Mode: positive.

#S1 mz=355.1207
S [>30%] at m/z 139.021 [C7H7OS+],263.073 [C14H15O3S+ loss of C3H8O3].
M [5-30%] at m/z 79.054 [C6H7+],107.049 [C7H7O+],139.075 [C8H11O2+],155.016 [C7H7O2S+],235.079 [C13H15O2S+],281.084 [C14H17O4S+ loss of C3H6O2],295.099 [C15H19O4S+ loss of C2H4O2],309.079 [C15H17O5S+ loss of C2H6O],323.094 [C16H19O5S+ loss of CH4O].
W [<5%] at m/z 123.044,199.112.
Interpretation: Ion C17H23O6S+, likely [M+H]+ of C17H22O6S; structure open. Confidence 0.98. Elutes at 248 s.

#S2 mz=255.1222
S [>30%] at m/z 111.044 [C6H7O2+],121.101 [C9H13+],149.096 [C10H13O+],177.091 [C11H13O2+ loss of C2H6O3],195.101 [C11H15O3+ loss of C2H4O2].
M [5-30%] at m/z 109.101,123.117 [C9H15+],131.086 [C10H11+],135.080,139.112 [C9H15O+],167.107 [C10H15O2+ loss of C3H4O3],181.122 [C11H17O2+ loss of C2H2O3],191.107 [C12H15O2+ loss of CH2O2 + H2O],209.117 [C12H17O3+ loss of CH2O2],213.112 [C11H17O4+ loss of C2H2O],223.096,227.128 [C12H19O4+ loss of CO],255.121 [C13H19O5+ (precursor)].
Interpretation: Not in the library, but it fragments like 6-Acetoxy-piliformic-acid (CC(=O)OCCCCCC=C(C(=O)O)C(C)C(=O)O) offset by -18.0106 = -H2O. Ion formula C13H19O5+. Most simply water lost: an anhydro form, or an in-source dehydration ion of the same compound, position undetermined. Treat the relationship as a lead only. Elutes at 209 s.

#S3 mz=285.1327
S [>30%] at m/z 123.080 [C8H11O+],147.080 [C10H11O+],149.096 [C10H13O+],151.075 [C9H11O2+],165.091 [C10H13O2+],175.075 [C11H11O2+],177.091 [C11H13O2+],193.086 [C11H13O3+ loss of C3H8O3],207.102 [C12H15O3+ loss of C2H6O3],253.107 [C13H17O5+ loss of CH4O].
M [5-30%] at m/z 109.065 [C7H9O+],113.060 [C6H9O2+],119.085 [C9H11+],121.101 [C9H13+],153.055 [C8H9O3+],203.070 [C12H11O3+ loss of C2H10O3],235.096 [C13H15O4+ loss of CH6O2],285.133 [C14H21O6+ (precursor)].
Interpretation: Ion C14H21O6+, likely [M+H]+ of C14H20O6; structure open. Confidence 0.90. Elutes at 223 s.

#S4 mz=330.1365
S [>30%] at m/z 139.021 [C7H7OS+],211.079 [C11H15O2S+],253.089 [C13H17O3S+ loss of C2H7NO2],281.084 [C14H17O4S+ loss of CH7NO].
M [5-30%] at m/z 155.016 [C7H7O2S+].
W [<5%] at m/z 97.065,141.037,147.117.
Interpretation: Ion formula probably C15H24NO5S+. Confidence 0.79. Elutes at 222 s.

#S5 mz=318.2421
S [>30%] at m/z 318.243 [C20H32NO2+ (precursor)].
M [5-30%] at m/z 100.112 [C6H14N+],181.065.
W [<5%] at m/z 113.060 [C6H9O2+],127.075,137.096 [C9H13O+],145.032,153.091,162.091,181.122,191.106 [C12H15O2+],213.058,213.112,245.154,251.127,255.159,269.102,269.137.
Interpretation: Ion C20H32NO2+, likely [M+H]+ of C20H31NO2; structure open. Confidence 0.90. Elutes at 211 s.
Candidates for C20H31NO2 [M+H]+, with the chance of each: drofenine, CCN(CC)CCOC(=O)C(c1ccccc1)C1CCCCC1 (39%); something else (61%)

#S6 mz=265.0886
S [>30%] at m/z 109.065 [C7H9O+],139.021 [C7H7OS+],157.032 [C7H9O2S+].
M [5-30%] at m/z 81.070 [C6H9+],93.070 [C7H9+].
W [<5%] at m/z 91.054 [C7H7+],110.073.
Interpretation: Ion C14H17O3S+, likely [M+H]+ of C14H16O3S; structure open. Class: Benzene and substituted derivatives. Confidence 0.95. Elutes at 212 s.

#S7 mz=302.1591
S [>30%] at m/z 165.091 [C10H13O2+],193.086 [C11H13O3+],211.096 [C11H15O4+ loss of C3H9NO2],225.112 [C12H17O4+ loss of C2H7NO2],253.107 [C13H17O5+ loss of CH7NO].
M [5-30%] at m/z 113.060 [C6H9O2+],119.085 [C9H11+],121.101 [C9H13+],151.075 [C9H11O2+],179.106 [C11H15O2+],207.102 [C12H15O3+ loss of C2H9NO3],271.117 [C13H19O6+ loss of CH5N],285.133 [C14H21O6+ loss of NH3].
W [<5%] at m/z 123.080,131.070,133.065,147.080,175.075 [C11H11O2+].
Interpretation: Ion C14H24NO6+, likely [M+NH4]+ of C14H20O6; structure open. Confidence 0.93. Elutes at 227 s.
Candidates for C14H20O6 [M+NH4]+, with the chance of each: trimethyl (2S,3S)-bicyclo[2.2.2]octane-1,2,3-tricarboxylate, COC(=O)C1C2CCC(C(=O)OC)(CC2)C1C(=O)OC (12%); something else (88%)

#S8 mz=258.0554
S [>30%] at m/z 139.021 [C7H7OS+],157.032 [C7H9O2S+],258.056 [C12H13NNaO2S+ (precursor)].
M [5-30%] at m/z 85.065 [C5H9O+],86.097,87.100,241.089,241.235.
W [<5%] at m/z 93.070 [C7H9+].
Interpretation: Ion C12H13NNaO2S+, likely [M+Na]+ of C12H13NO2S; structure open. Class: Benzene and substituted derivatives. Another ion of the same compound would help confirm this. Confidence 0.91. Elutes at 204 s.

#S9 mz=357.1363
S [>30%] at m/z 81.070 [C6H9+],109.065 [C7H9O+],139.021 [C7H7OS+],173.132 [C13H17+],237.094 [C13H17O2S+],265.089 [C14H17O3S+ loss of C3H8O3],297.115 [C15H21O4S+ loss of C2H4O2].
M [5-30%] at m/z 85.065 [C5H9O+],90.977,141.091 [C8H13O2+],157.032 [C7H9O2S+],163.075 [C10H11O2+],181.086 [C10H13O3+],195.101 [C11H15O3+],220.935,265.142,297.167,325.110 [C16H21O5S+ loss of CH4O].
Interpretation: Ion C17H25O6S+, likely [M+H]+ of C17H24O6S; structure open. Class: Benzene and substituted derivatives. Confidence 0.97. Elutes at 250 s.

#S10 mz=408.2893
S [>30%] at m/z 91.054 [C7H7+],100.112 [C6H14N+],408.289 [C27H38NO2+ (precursor)].
M [5-30%] at m/z 86.097 [C5H12N+],316.227 [C20H30NO2+ loss of C7H8].
W [<5%] at m/z 98.096,99.104,156.138,202.144,367.172.
Interpretation: Ion formula probably C27H38NO2+. Confidence 0.87. Elutes at 244 s.

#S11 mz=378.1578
S [>30%] at m/z 113.042 [C6H9S+],113.060 [C6H9O2+],175.096 [C8H15O4+],185.063 [C9H13O2S+],237.112 [C13H17O4+],333.136 [C15H25O6S+ loss of CH3NO],361.132 [C16H25O7S+ loss of NH3].
M [5-30%] at m/z 87.044 [C4H7O2+],131.070 [C6H11O3+],149.096 [C10H13O+],177.091 [C11H13O2+],209.117 [C12H17O3+],241.143 [C13H21O4+],269.138 [C14H21O5+],301.164 [C15H25O6+ loss of CH3NOS],315.125 [C15H23O5S+ loss of CH5NO2],329.159 [C16H25O7+ loss of H3NS].
W [<5%] at m/z 105.033.
Interpretation: Ion formula probably C16H28NO7S+. Confidence 0.61. Elutes at 240 s.

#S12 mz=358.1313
S [>30%] at m/z 146.060 [C9H8NO+],211.079 [C11H15O2S+],253.089 [C13H17O3S+],281.084 [C14H17O4S+ loss of C2H7NO2].
M [5-30%] at m/z 95.086 [C7H11+],139.021 [C7H7OS+],155.016 [C7H7O2S+],340.341,341.106 [C16H21O6S+ loss of NH3].
W [<5%] at m/z 113.060,123.080,251.110 [C14H19O2S+],279.105,358.133 [C16H24NO6S+ (precursor)].
Interpretation: Ion formula probably C16H24NO6S+. Confidence 0.60. Elutes at 232 s.

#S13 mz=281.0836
S [>30%] at m/z 139.021 [C7H7OS+],155.016 [C7H7O2S+],211.079 [C11H15O2S+ loss of C3H2O2].
M [5-30%] at m/z 97.065 [C6H9O+],109.065 [C7H9O+],141.037 [C7H9OS+],253.089 [C13H17O3S+ loss of CO],281.084 [C14H17O4S+ (precursor)].
W [<5%] at m/z 91.054,105.070,119.060,147.117 [C11H15+].
Interpretation: Ion formula probably C14H17O4S+. Class: Benzene and substituted derivatives. Confidence 0.89. Elutes at 224 s.

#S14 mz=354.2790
S [>30%] at m/z 91.054 [C7H7+],100.112 [C6H14N+],354.279 [C24H36NO+ (precursor)].
M [5-30%] at m/z 86.097 [C5H12N+],262.216 [C17H28NO+ loss of C7H8],284.201 [C19H26NO+ loss of C5H10].
W [<5%] at m/z 99.104,192.138 [C12H18NO+].
Interpretation: Composition C24H36NO+; not identified further. Confidence 0.95. Elutes at 269 s.
Candidates, with the chance of each: 3-(dibutylamino)-2-methyl-1,1-diphenylpropan-1-ol, CCCCN(CCCC)CC(C)C(O)(c1ccccc1)c1ccccc1 as [M+H]+ (14%); CC(C)CCN1CCC2CC(=O)C(Cc3ccccc3)C3CCCC1C23 as [M+H]+ (4%); dibutyl-(3-hydroxy-3,3-diphenylpropyl)-methylazanium, CCCC[N+](C)(CCCC)CCC(O)(c1ccccc1)c1ccccc1 as [M]+ (4%); 4-(dibutylamino)-1,1-diphenylbutan-1-ol, CCCCN(CCCC)CCCC(O)(c1ccccc1)c1ccccc1 as [M+H]+ (4%); something else (74%)

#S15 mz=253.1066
S [>30%] at m/z 123.080 [C8H11O+],151.075 [C9H11O2+],167.008,183.102 [C10H15O3+ loss of C3H2O2],193.086 [C11H13O3+ loss of C2H4O2],253.106 [C13H17O5+ (precursor)].
M [5-30%] at m/z 95.085 [C7H11+],111.044 [C6H7O2+],119.085 [C9H11+],121.101 [C9H13+],135.044 [C8H7O2+],147.080 [C10H11O+],165.091 [C10H13O2+ loss of C3H4O3],175.076 [C11H11O2+ loss of C2H6O3],207.101 [C12H15O3+ loss of CH2O2],221.080 [C12H13O4+ loss of CH4O],225.112 [C12H17O4+ loss of CO],239.091 [C12H15O5+ loss of CH2].
Interpretation: Composition C13H17O5+; not identified further. Confidence 0.99. Elutes at 195 s.

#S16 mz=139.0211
S [>30%] at m/z 111.026 [C6H7S+ loss of CO],139.021 [C7H7OS+ (precursor)].
M [5-30%] at m/z 78.047 [C6H6+•],91.054 [C7H7+ loss of OS],95.049 [C6H7O+ loss of CS].
W [<5%] at m/z 81.034,105.045,109.011,109.065,119.060,122.018.
Interpretation: Composition C7H7OS+; not identified further. Confidence 0.99. Co-elutes with S13, which gives this ion as a fragment: possibly formed in the source. Elutes at 222 s.

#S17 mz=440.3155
S [>30%] at m/z 86.097 [C5H12N+],100.112 [C6H14N+],440.316 [C28H42NO3+ (precursor)].
M [5-30%] at m/z 135.044 [C8H7O2+],304.263 [C20H34NO+].
W [<5%] at m/z 99.104,105.033,192.102,192.138 [C12H18NO+],268.263 [C17H34NO+],328.190 [C20H26NO3+].
Interpretation: Composition C28H42NO3+; not identified further. Confidence 0.97. Elutes at 277 s.

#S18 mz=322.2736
S [>30%] at m/z 86.096 [C5H12N+],322.273 [C20H36NO2+ (precursor)].
M [5-30%] at m/z 100.112 [C6H14N+].
W [<5%] at m/z 88.076,89.083,116.107 [C6H14NO+],210.149 [C12H20NO2+],233.189,304.263.
Interpretation: Ion C20H36NO2+, likely [M+H]+ of C20H35NO2; structure open. Class: Benzene and substituted derivatives. Confidence 0.95. Elutes at 266 s.
Candidates for C20H35NO2 [M+H]+, with the chance of each: CC[N+]([O-])(CC)CCOc1ccc(C(C)(C)CC(C)(C)C)cc1 (in silico) (22%); something else (78%)

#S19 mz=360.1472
S [>30%] at m/z 81.070 [C6H9+],139.021 [C7H7OS+],173.132 [C13H17+],237.094 [C13H17O2S+],265.089 [C14H17O3S+ loss of C2H9NO3],297.115 [C15H21O4S+ loss of CH5NO2],325.110 [C16H21O5S+ loss of H2O + NH3].
M [5-30%] at m/z 109.065 [C7H9O+],141.091 [C8H13O2+],157.032 [C7H9O2S+],283.100 [C14H19O4S+ loss of C2H7NO2].
W [<5%] at m/z 79.054 [C6H7+],85.065 [C5H9O+],131.085 [C10H11+],155.016,157.086,311.096.
Interpretation: Ion formula probably C16H26NO6S+. Confidence 0.71. Elutes at 206 s.

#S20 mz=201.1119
S [>30%] at m/z 95.086 [C7H11+],123.080 [C8H11O+ loss of C2H6O3],169.086 [C9H13O3+ loss of CH4O].
M [5-30%] at m/z 109.065 [C7H9O+ loss of C3H8O3],141.091 [C8H13O2+ loss of C2H4O2],151.075 [C9H11O2+ loss of CH6O2],155.107 [C9H15O2+ loss of CH2O2],201.113 [C10H17O4+ (precursor)].
W [<5%] at m/z 92.058,99.080 [C6H11O+],110.068,156.020,183.102 [C10H15O3+ loss of H2O].
Interpretation: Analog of Cantharidin (CC12C(=O)OC(=O)C1(C)C1CCC2O1); mass difference +4.0313, +H4. So [M+H]+ of C10H16O4. Treat the relationship as a lead only. Elutes at 192 s.

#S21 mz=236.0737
S [>30%] at m/z 81.057,96.044 [C5H6NO+].
M [5-30%] at m/z 80.050 [C5H6N+],109.065 [C7H9O+],139.021 [C7H7OS+ loss of C5H7NO],155.016 [C7H7O2S+ loss of C5H7N],236.074 [C12H14NO2S+ (precursor)].
W [<5%] at m/z 91.054,97.052,119.060.
Interpretation: Ion C12H14NO2S+, likely [M+H]+ of C12H13NO2S; structure open. Class: Benzene and substituted derivatives. Confidence 0.98. Elutes at 204 s.
Candidates for C12H13NO2S [M+H]+, with the chance of each: 1-(4-methylphenyl)sulfonyl-4H-pyridine, Cc1ccc(S(=O)(=O)N2C=CCC=C2)cc1 (24%); 2-methyl-1-(4-methylphenyl)sulfonylpyrrole, Cc1ccc(S(=O)(=O)n2cccc2C)cc1 (6%); 1-methyl-3-(4-methylphenyl)sulfonylpyrrole, Cc1ccc(S(=O)(=O)c2ccn(C)c2)cc1 (5%); 6-(4-methylphenyl)sulfonyl-6-azabicyclo[3.1.0]hex-2-ene, Cc1ccc(S(=O)(=O)N2C3C=CCC32)cc1 (3%); something else (62%)

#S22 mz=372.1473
S [>30%] at m/z 139.021 [C7H7OS+],263.073 [C14H15O3S+],295.099 [C15H19O4S+ loss of C2H7NO2],309.079 [C15H17O5S+ loss of C2H9NO],323.094 [C16H19O5S+ loss of CH7NO].
M [5-30%] at m/z 79.054 [C6H7+],107.049 [C7H7O+],139.075 [C8H11O2+],155.016 [C7H7O2S+],235.079 [C13H15O2S+],281.084 [C14H17O4S+ loss of C3H9NO2].
W [<5%] at m/z 123.044 [C7H7O2+],157.032,171.117,199.112.
Interpretation: Ion C17H26NO6S+, likely [M+NH4]+ of C17H22O6S; structure open. Confidence 0.99. Elutes at 247 s.
Candidates for C17H22O6S [M+NH4]+, with the chance of each: CC=C(C(C)C(C(=O)OC)C(=O)OC)S(=O)(=O)c1ccc(C)cc1 (16%); something else (84%)

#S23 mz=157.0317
S [>30%] at m/z 93.070 [C7H9+ loss of O2S],139.021 [C7H7OS+ loss of H2O].
M [5-30%] at m/z 91.054 [C7H7+ loss of H2O2S],111.026 [C6H7S+ loss of CH2O2],157.032 [C7H9O2S+ (precursor)].
W [<5%] at m/z 92.062,95.049,97.065.
Interpretation: Composition C7H9O2S+; not identified further. Class: Benzene and substituted derivatives. Confidence 0.99. Elutes at 199 s.

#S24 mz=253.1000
S [>30%] at m/z 81.057,96.044 [C5H6NO+],139.021 [C7H7OS+],236.074 [C12H14NO2S+ loss of NH3].
M [5-30%] at m/z 80.050 [C5H6N+],155.016 [C7H7O2S+ loss of C5H10N2].
W [<5%] at m/z 91.054,97.052,109.065 [C7H9O+].
Interpretation: Ion C12H17N2O2S+, likely [M+NH4]+ of C12H13NO2S; structure open. Class: Benzene and substituted derivatives. Confidence 0.94. Elutes at 204 s.
Candidates for C12H13NO2S [M+NH4]+, with the chance of each: 1-methyl-3-(4-methylphenyl)sulfonylpyrrole, Cc1ccc(S(=O)(=O)c2ccn(C)c2)cc1 (7%); 2-methyl-1-(4-methylphenyl)sulfonylpyrrole, Cc1ccc(S(=O)(=O)n2cccc2C)cc1 (5%); something else (88%)

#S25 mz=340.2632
S [>30%] at m/z 91.054 [C7H7+],100.112 [C6H14N+],340.263 [C23H34NO+ (precursor)].
M [5-30%] at m/z 86.096 [C5H12N+],248.200 [C16H26NO+ loss of C7H8],284.200 [C19H26NO+ loss of C4H8].
W [<5%] at m/z 99.104,192.138 [C12H18NO+].
Interpretation: Ion C23H34NO+, likely [M+H]+ of C23H33NO; structure open. Confidence 0.87. Elutes at 252 s.
Candidates for C23H33NO [M+H]+, with the chance of each: N-benzyl-6-(4-phenylbutoxy)hexan-1-amine, c1ccc(CCCCOCCCCCCNCc2ccccc2)cc1 (20%); CCCCN(C)CCC(Oc1ccc(C)c(C)c1C)c1ccccc1 (14%); N-benzyl-N-[2-(4-tert-butylphenoxy)ethyl]butan-1-amine, CCCCN(CCOc1ccc(C(C)(C)C)cc1)Cc1ccccc1 (6%); something else (60%)

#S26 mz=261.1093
S [>30%] at m/z 261.109 [C13H18NaO4+ (precursor)].
M [5-30%] at m/z 121.101 [C9H13+],149.096 [C10H13O+].
W [<5%] at m/z 91.054 [C7H7+],93.069 [C7H9+],95.085 [C7H11+],105.034 [C7H5O+],105.070 [C8H9+],113.060 [C6H9O2+],127.075 [C7H11O2+],131.050 [C9H7O+],157.101 [C12H13+],179.225,189.056,201.093,215.108,229.088.
Interpretation: Ion C13H18NaO4+, likely [M+Na]+ of C13H18O4; structure open. Class: Benzene and substituted derivatives. Another ion of the same compound would help confirm this. Confidence 0.91. Elutes at 200 s.

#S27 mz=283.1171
S [>30%] at m/z 149.096 [C10H13O+],177.091 [C11H13O2+],195.101 [C11H15O3+ loss of C3H4O3],207.065 [C11H11O4+ loss of C3H8O2],223.097 [C12H15O4+ loss of C2H4O2].
M [5-30%] at m/z 81.070 [C6H9+],107.086 [C8H11+],109.065 [C7H9O+],121.101 [C9H13+],133.101 [C10H13+],135.080 [C9H11O+],157.032,163.075 [C10H11O2+],169.086 [C9H13O3+],205.086 [C12H13O3+ loss of C2H6O3],209.116 [C12H17O3+ loss of C2H2O3],237.112 [C13H17O4+ loss of CH2O2],283.116 [C14H19O6+ (precursor)].
Interpretation: Composition C14H19O6+; not identified further. Confidence 0.97. Elutes at 198 s.

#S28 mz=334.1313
S [>30%] at m/z 113.042 [C6H9S+],131.070 [C6H11O3+],289.110 [C13H21O5S+ loss of CH3NO].
M [5-30%] at m/z 113.059 [C6H9O2+],185.063 [C9H13O2S+],317.105 [C14H21O6S+ loss of NH3].
W [<5%] at m/z 179.107,238.144.
Interpretation: Ion formula probably C14H24NO6S+. Confidence 0.60. Elutes at 227 s.

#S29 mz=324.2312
S [>30%] at m/z 91.054 [C7H7+],100.112 [C6H14N+],232.169 [C15H22NO+ loss of C7H8],324.232 [C22H30NO+ (precursor)].
M [5-30%] at m/z 86.096 [C5H12N+],105.033 [C7H5O+].
W [<5%] at m/z 99.104.
Interpretation: Composition C22H30NO+; not identified further. Confidence 1.00. Elutes at 233 s.

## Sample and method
Sample origin: Homo sapiens
Acquired on: Q Exactive
Extract: methanol-water (1:1)
Clinical group: no disease reported
Material: tooth powder
Method: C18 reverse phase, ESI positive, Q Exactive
Project: phase2 1000 teeth
Accession: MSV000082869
